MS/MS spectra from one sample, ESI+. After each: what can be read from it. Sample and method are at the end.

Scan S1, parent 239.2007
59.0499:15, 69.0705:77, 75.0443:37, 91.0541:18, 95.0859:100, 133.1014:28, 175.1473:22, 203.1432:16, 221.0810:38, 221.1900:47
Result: Ion C15H27O2+, likely [M+H]+ of C15H26O2; structure open. Confidence 0.99.
Assigned peaks: 221.1900 C15H25O+; 175.1473 C13H19+; 95.0859 C7H11+; 91.0541 C7H7+; 75.0443 C3H7O2+; 69.0705 C5H9+; 59.0499 C3H7O+

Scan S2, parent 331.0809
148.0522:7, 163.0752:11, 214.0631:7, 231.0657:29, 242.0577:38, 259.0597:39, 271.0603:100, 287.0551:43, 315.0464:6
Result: Ion formula C17H15O7+; adduct and structure open. Confidence 1.00.
Assigned peaks: 287.0551 C15H11O6+; 271.0603 C15H11O5+; 259.0597 C14H11O5+; 242.0577 C14H10O4+•; 231.0657 C13H11O4+; 163.0752 C10H11O2+

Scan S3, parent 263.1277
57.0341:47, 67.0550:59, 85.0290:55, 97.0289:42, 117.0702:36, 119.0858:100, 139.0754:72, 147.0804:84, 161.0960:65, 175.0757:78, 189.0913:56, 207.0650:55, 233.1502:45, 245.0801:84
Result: Ion formula C15H19O4+; adduct and structure open. Confidence 0.92.
Assigned peaks: 207.0650 C11H11O4+; 189.0913 C12H13O2+; 175.0757 C11H11O2+; 161.0960 C11H13O+; 147.0804 C10H11O+; 139.0754 C8H11O2+; 119.0858 C9H11+; 117.0702 C9H9+; 97.0289 C5H5O2+; 85.0290 C4H5O2+; 67.0550 C5H7+; 57.0341 C3H5O+

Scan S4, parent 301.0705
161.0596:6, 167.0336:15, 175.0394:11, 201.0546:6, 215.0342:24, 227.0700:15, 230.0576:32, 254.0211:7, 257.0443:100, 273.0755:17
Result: Ion formula C16H13O6+; adduct and structure open. Confidence 0.99.
Assigned peaks: 273.0755 C15H13O5+; 257.0443 C14H9O5+; 230.0576 C13H10O4+•; 227.0700 C14H11O3+; 215.0342 C12H7O4+; 201.0546 C12H9O3+; 175.0394 C10H7O3+; 167.0336 C8H7O4+; 161.0596 C10H9O2+

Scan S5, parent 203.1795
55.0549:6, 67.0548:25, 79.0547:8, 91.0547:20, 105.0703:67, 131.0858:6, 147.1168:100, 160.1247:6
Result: Ion formula C15H23+; adduct and structure open. Confidence 0.98.
Assigned peaks: 147.1168 C11H15+; 131.0858 C10H11+; 105.0703 C8H9+; 91.0547 C7H7+; 79.0547 C6H7+; 67.0548 C5H7+; 55.0549 C4H7+
Candidates for C15H22 [M+H]+, with the chance of each: Cadina-1(10),6,8-triene, Cc1ccc(C(C)C)c2c1CCC(C)C2: 14%; other: 86%

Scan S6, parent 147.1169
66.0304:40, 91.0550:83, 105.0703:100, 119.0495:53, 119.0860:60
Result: Ion formula C11H15+; adduct and structure open. Confidence 0.95.
Assigned peaks: 119.0860 C9H11+; 105.0703 C8H9+; 91.0550 C7H7+

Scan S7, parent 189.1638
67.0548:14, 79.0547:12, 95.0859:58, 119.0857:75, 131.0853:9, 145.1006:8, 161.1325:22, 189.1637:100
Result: Ion formula C14H21+; adduct and structure open. Confidence 1.00.
Assigned peaks: 189.1637 C14H21+ (precursor); 161.1325 C12H17+; 145.1006 C11H13+; 131.0853 C10H11+; 119.0857 C9H11+; 95.0859 C7H11+; 79.0547 C6H7+; 67.0548 C5H7+

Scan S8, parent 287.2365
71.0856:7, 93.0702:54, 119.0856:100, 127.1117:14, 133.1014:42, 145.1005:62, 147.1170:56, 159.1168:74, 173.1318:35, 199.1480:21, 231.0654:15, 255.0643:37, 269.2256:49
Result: Ion formula C20H31O+; adduct and structure open. Confidence 0.99.
Assigned peaks: 269.2256 C20H29+; 199.1480 C15H19+; 173.1318 C13H17+; 159.1168 C12H15+; 147.1170 C11H15+; 145.1005 C11H13+; 133.1014 C10H13+; 127.1117 C8H15O+; 119.0856 C9H11+; 93.0702 C7H9+; 71.0856 C5H11+
Candidates for C20H30O [M+H]+, with the chance of each: Kaurenal, C=C1CC23CCC4C(C)(C=O)CCCC4(C)C2CCC1C3: 10%; C=C1CCC2C3CC=C4CC(O)CCC4(C)C3CCC12C: 5%; other: 85%

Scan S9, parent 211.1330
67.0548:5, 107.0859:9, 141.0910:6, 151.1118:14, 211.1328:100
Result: Ion formula C12H19O3+; adduct and structure open. Confidence 0.98.
Assigned peaks: 211.1328 C12H19O3+ (precursor); 151.1118 C10H15O+; 141.0910 C8H13O2+; 107.0859 C8H11+; 67.0548 C5H7+
Candidates for C12H18O3 [M+H]+, with the chance of each: COC(=O)C1CCC2OC2C2CCCC12: 5%; COC1CC2C(C)=CCC(=O)CC2(C)O1: 5%; CCC1C(OC(C)=O)CC2CC(=O)CC21: 4%; other: 86%

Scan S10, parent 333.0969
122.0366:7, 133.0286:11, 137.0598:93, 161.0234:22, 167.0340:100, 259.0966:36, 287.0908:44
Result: Ion C17H17O7+, likely [M+H]+ of C17H16O7; structure open. Confidence 0.99.
Assigned peaks: 287.0908 C16H15O5+; 259.0966 C15H15O4+; 167.0340 C8H7O4+; 161.0234 C9H5O3+; 137.0598 C8H9O2+; 133.0286 C8H5O2+

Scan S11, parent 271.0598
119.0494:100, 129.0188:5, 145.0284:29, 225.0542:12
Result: Ion formula C15H11O5+; adduct and structure open. Confidence 0.99.
Assigned peaks: 225.0542 C14H9O3+; 145.0284 C9H5O2+; 129.0188 C5H5O4+; 119.0494 C8H7O+

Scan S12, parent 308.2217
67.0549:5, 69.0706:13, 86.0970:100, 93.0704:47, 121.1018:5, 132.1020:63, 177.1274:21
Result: Ion formula C18H30NO3+; adduct and structure open. Likely class: Carboxylic acids and derivatives. Confidence 1.00.
Assigned peaks: 177.1274 C12H17O+; 132.1020 C6H14NO2+; 121.1018 C9H13+; 93.0704 C7H9+; 86.0970 C5H12N+; 69.0706 C5H9+; 67.0549 C5H7+
Candidates for C18H31NO4 [M+H-H2O]+, with the chance of each: N-[[3-Hydroxy-2-(2-pentenyl)cyclopentyl]acetyl]isoleucine, CCC=CCC1C(O)CCC1CC(=O)NC(C(=O)O)C(C)CC: 19%; other: 81%

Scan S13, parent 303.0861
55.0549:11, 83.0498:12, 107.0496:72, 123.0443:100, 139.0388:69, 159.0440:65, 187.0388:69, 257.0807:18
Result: Ion C16H15O6+, likely [M+H]+ of C16H14O6; structure open. Confidence 0.92.
Assigned peaks: 257.0807 C15H13O4+; 187.0388 C11H7O3+; 159.0440 C10H7O2+; 139.0388 C7H7O3+; 123.0443 C7H7O2+; 107.0496 C7H7O+; 83.0498 C5H7O+; 55.0549 C4H7+
Candidates for C16H14O6 [M+H]+, with the chance of each: O=CC1CC(c2ccc(O)c(O)c2)Oc2cc(O)cc(O)c21: 28%; O=C1c2c(O)cc(O)cc2OCC1(O)Cc1ccc(O)cc1: 6%; COc1cc(O)c2c(c1)OC(c1ccc(O)cc1)C(O)C2=O: 5%; Oc1ccc2c(c1)OC1c3cc(O)c(O)cc3OCC1C2O: 4%; other: 57%

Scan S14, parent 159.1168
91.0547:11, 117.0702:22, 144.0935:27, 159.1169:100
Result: Ion formula C12H15+; adduct and structure open. Confidence 0.98.
Assigned peaks: 159.1169 C12H15+ (precursor); 144.0935 C11H12+•; 117.0702 C9H9+; 91.0547 C7H7+

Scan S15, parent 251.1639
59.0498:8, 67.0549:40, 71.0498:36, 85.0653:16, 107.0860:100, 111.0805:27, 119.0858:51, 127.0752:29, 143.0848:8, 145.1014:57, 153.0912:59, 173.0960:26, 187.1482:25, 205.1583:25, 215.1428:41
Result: Ion C15H23O3+, likely [M+H]+ of C15H22O3; structure open. Confidence 0.92.
Assigned peaks: 215.1428 C15H19O+; 205.1583 C14H21O+; 187.1482 C14H19+; 173.0960 C12H13O+; 153.0912 C9H13O2+; 145.1014 C11H13+; 127.0752 C7H11O2+; 119.0858 C9H11+; 111.0805 C7H11O+; 107.0860 C8H11+; 85.0653 C5H9O+; 71.0498 C4H7O+; 67.0549 C5H7+; 59.0498 C3H7O+
Candidates for C15H22O3 [M+H]+, with the chance of each: isotrichodermol, CC1=CC2OC3C(O)CC(C)(C2(C)CC1)C31CO1: 32%; CC1(C)CCCC2(C)C3C(=O)OC4CC12C3(C)O4: 4%; Trichodermol, CC1=CC2OC3CC(O)C(C)(C2(C)CC1)C31CO1: 3%; other: 61%

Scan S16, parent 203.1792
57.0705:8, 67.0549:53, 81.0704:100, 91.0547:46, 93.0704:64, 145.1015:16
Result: Ion formula C15H23+; adduct and structure open. Confidence 1.00.
Assigned peaks: 145.1015 C11H13+; 93.0704 C7H9+; 91.0547 C7H7+; 81.0704 C6H9+; 67.0549 C5H7+; 57.0705 C4H9+

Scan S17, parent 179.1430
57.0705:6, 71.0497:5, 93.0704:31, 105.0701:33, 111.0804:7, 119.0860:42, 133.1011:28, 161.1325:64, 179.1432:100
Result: Ion C12H19O+, likely [M+H]+ of C12H18O; structure open. Confidence 0.91.
Assigned peaks: 179.1432 C12H19O+ (precursor); 161.1325 C12H17+; 133.1011 C10H13+; 119.0860 C9H11+; 111.0804 C7H11O+; 105.0701 C8H9+; 93.0704 C7H9+; 71.0497 C4H7O+; 57.0705 C4H9+
Candidates for C12H18O [M+H]+, with the chance of each: 13-oxabicyclo[10.1.0]trideca-4,8-diene, C1=CCCC2OC2CCC=CCC1: 20%; C=C1CC(O)CC2C=C(C)CCC12: 6%; other: 74%

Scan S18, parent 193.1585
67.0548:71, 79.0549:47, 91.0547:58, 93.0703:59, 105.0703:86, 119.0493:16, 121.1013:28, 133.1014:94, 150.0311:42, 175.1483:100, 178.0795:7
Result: Ion formula C13H21O+; adduct and structure open. Confidence 0.99.
Assigned peaks: 175.1483 C13H19+; 133.1014 C10H13+; 121.1013 C9H13+; 105.0703 C8H9+; 93.0703 C7H9+; 91.0547 C7H7+; 79.0549 C6H7+; 67.0548 C5H7+
Candidates for C13H20O [M+H]+, with the chance of each: 2,4,7-Tridecatrienal, CCCCCC=CCC=CC=CC=O: 14%; C=CC=CCC(O)C=CC=CCCC (in silico): 8%; other: 78%

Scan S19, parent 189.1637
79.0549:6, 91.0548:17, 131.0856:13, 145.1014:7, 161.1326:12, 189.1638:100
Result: Ion formula C14H21+; adduct and structure open. Confidence 0.99.
Assigned peaks: 189.1638 C14H21+ (precursor); 161.1326 C12H17+; 145.1014 C11H13+; 131.0856 C10H11+; 91.0548 C7H7+; 79.0549 C6H7+

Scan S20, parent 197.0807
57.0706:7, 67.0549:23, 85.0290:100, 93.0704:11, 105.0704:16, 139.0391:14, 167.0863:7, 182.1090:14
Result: Ion formula C10H13O4+; adduct and structure open. Confidence 0.95.
Assigned peaks: 139.0391 C7H7O3+; 105.0704 C8H9+; 93.0704 C7H9+; 85.0290 C4H5O2+; 67.0549 C5H7+; 57.0706 C4H9+
Candidates for C10H12O4 [M+H]+, with the chance of each: 3-butanoyl-4-hydroxy-6-methyl-2h-pyran-2-one, CCCC(=O)c1c(O)cc(C)oc1=O: 29%; Cc1cc2c(c(=O)o1)C(C)CC(O)O2: 11%; 4-hydroxy-6-methyl-3-(3-oxobutyl)pyran-2-one, CC(=O)CCc1c(O)cc(C)oc1=O: 5%; other: 55%

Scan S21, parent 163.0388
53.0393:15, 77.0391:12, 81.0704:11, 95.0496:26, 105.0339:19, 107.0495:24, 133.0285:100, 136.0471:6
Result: Ion formula C9H7O3+; adduct and structure open. Confidence 0.94.
Assigned peaks: 133.0285 C8H5O2+; 107.0495 C7H7O+; 105.0339 C7H5O+; 77.0391 C6H5+

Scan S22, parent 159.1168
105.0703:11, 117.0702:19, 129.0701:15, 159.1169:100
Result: Ion formula C12H15+; adduct and structure open. Confidence 0.99.
Assigned peaks: 159.1169 C12H15+ (precursor); 129.0701 C10H9+; 117.0702 C9H9+; 105.0703 C8H9+

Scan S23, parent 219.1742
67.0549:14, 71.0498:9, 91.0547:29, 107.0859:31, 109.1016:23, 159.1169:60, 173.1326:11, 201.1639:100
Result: Ion formula C15H23O+; adduct and structure open. Confidence 1.00.
Assigned peaks: 201.1639 C15H21+; 173.1326 C13H17+; 159.1169 C12H15+; 109.1016 C8H13+; 107.0859 C8H11+; 91.0547 C7H7+; 71.0498 C4H7O+; 67.0549 C5H7+

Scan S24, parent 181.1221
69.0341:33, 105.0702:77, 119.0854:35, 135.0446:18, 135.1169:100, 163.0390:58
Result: Ion formula C11H17O2+; adduct and structure open. Confidence 0.95.
Assigned peaks: 135.1169 C10H15+; 119.0854 C9H11+; 105.0702 C8H9+; 69.0341 C4H5O+
Candidates for C11H16O2 [M+H]+, with the chance of each: CC1=C(C)C2(C)CC(=O)OC2(C)C1: 8%; tricyclo[5.2.1.02,6]decane-4-carboxylic acid, O=C(O)C1CC2C3CCC(C3)C2C1: 5%; other: 87%

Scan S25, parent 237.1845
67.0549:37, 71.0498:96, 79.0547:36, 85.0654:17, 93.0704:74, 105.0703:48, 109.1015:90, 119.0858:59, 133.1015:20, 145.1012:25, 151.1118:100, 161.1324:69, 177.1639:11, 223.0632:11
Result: Ion C15H25O2+, likely [M+H]+ of C15H24O2; structure open. Confidence 0.92.
Assigned peaks: 177.1639 C13H21+; 161.1324 C12H17+; 151.1118 C10H15O+; 133.1015 C10H13+; 119.0858 C9H11+; 109.1015 C8H13+; 105.0703 C8H9+; 93.0704 C7H9+; 85.0654 C5H9O+; 79.0547 C6H7+; 71.0498 C4H7O+; 67.0549 C5H7+
Candidates for C15H24O2 [M+H]+, with the chance of each: 3-methyl-2-(3-oxobutyl)-6-prop-1-en-2-ylcycloheptan-1-one, C=C(C)C1CCC(C)C(CCC(C)=O)C(=O)C1: 32%; 4,8-dimethyl-12-oxotrideca-4,8-dienal, CC(=O)CCC=C(C)CCC=C(C)CCC=O: 3%; other: 65%

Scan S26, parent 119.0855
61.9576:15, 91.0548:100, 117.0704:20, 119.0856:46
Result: Ion formula C9H11+; adduct and structure open. Confidence 1.00.
Assigned peaks: 119.0856 C9H11+ (precursor); 91.0548 C7H7+

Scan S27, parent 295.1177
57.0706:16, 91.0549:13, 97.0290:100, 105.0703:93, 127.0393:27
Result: Ion formula C15H19O6+; adduct and structure open. Confidence 0.94.
Assigned peaks: 127.0393 C6H7O3+; 105.0703 C8H9+; 97.0290 C5H5O2+; 91.0549 C7H7+; 57.0706 C4H9+

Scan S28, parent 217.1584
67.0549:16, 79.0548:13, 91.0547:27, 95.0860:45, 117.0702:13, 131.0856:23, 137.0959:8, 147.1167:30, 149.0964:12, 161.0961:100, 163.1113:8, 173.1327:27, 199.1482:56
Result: Ion formula C15H21O+; adduct and structure open. Confidence 0.99.
Assigned peaks: 199.1482 C15H19+; 173.1327 C13H17+; 163.1113 C11H15O+; 161.0961 C11H13O+; 149.0964 C10H13O+; 147.1167 C11H15+; 137.0959 C9H13O+; 131.0856 C10H11+; 117.0702 C9H9+; 95.0860 C7H11+; 91.0547 C7H7+; 79.0548 C6H7+; 67.0549 C5H7+
Candidates for C15H20O [M+H]+, with the chance of each: Dehydronootkatone, C=C(C)C1C=CC2=CC(=O)CC(C)C2(C)C1: 21%; Furanodiene, CC1=CCc2c(C)coc2CC(C)=CCC1: 5%; C=C(C)C1CCC(=C)C2CC(=O)C(C)=CC12: 3%; other: 71%

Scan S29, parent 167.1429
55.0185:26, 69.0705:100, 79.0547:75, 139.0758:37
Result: Ion formula C11H19O+; adduct and structure open. Confidence 0.93.
Assigned peaks: 79.0547 C6H7+; 69.0705 C5H9+; 55.0185 C3H3O+
Candidates, with the chance of each: Cyclopentanone, 3-methyl-2-(2-pentenyl)-, CCC=CCC1C(=O)CCC1C as [M+H]+: 26%; CCCCCCC1(C)CCC(=O)O1 as [M+H-H2O]+: 10%; undeca-4,6-dienal, CCCCC=CC=CCCC=O as [M+H]+: 9%; other: 55%
